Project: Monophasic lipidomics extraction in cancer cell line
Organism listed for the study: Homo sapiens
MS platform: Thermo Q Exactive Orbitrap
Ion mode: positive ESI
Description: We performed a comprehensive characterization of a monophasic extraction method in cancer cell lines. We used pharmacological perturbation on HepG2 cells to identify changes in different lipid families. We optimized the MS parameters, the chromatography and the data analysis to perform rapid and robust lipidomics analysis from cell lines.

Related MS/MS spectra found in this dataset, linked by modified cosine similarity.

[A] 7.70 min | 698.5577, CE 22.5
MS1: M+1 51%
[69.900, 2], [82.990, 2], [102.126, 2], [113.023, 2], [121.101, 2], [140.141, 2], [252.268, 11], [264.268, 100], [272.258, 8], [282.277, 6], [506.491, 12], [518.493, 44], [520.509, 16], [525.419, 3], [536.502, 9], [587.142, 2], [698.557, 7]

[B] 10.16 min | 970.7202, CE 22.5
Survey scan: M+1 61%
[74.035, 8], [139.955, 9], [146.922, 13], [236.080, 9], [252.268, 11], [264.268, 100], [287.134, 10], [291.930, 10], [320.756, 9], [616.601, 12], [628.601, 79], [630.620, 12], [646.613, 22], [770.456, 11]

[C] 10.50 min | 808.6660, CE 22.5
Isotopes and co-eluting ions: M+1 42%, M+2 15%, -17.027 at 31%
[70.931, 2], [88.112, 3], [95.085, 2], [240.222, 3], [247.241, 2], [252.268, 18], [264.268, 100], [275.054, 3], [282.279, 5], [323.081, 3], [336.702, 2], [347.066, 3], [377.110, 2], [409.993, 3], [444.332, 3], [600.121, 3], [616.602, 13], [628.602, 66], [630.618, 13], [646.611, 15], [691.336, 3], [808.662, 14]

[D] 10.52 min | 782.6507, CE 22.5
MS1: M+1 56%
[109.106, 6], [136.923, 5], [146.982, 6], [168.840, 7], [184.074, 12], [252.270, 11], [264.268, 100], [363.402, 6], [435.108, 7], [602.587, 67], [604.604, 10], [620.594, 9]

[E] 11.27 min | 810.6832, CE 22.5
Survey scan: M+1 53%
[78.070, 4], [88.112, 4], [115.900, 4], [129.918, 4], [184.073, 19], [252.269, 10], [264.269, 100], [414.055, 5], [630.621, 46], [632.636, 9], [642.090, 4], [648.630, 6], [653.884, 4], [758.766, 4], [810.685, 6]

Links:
C = A +C8H14 (110.108)
B = C +C6H10O5 (162.054)
E = C +H2 (2.017)
E = D +C2H4 (28.032)

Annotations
C: HexCer 18:1;O2/24:2, C48H89NO8, [M+H]+; hexosylceramide by its class-specific fragments. Double-bond positions are not determined.
A: Lipid: HexCer 18:1;O2/16:1 (C40H75NO8, [M+H]+).
B: C54H100NO13+; most likely C54H99NO13 as [M+H]+. No structure assigned.
E: Fragments are those of a hexosylceramide. Mass fits HexCer 18:1;O2/24:1, C48H91NO8, as [M+H]+. Double-bond positions are not determined.
D: Lipid: HexCer 18:1;O2/22:1 (C46H87NO8, [M+H]+).
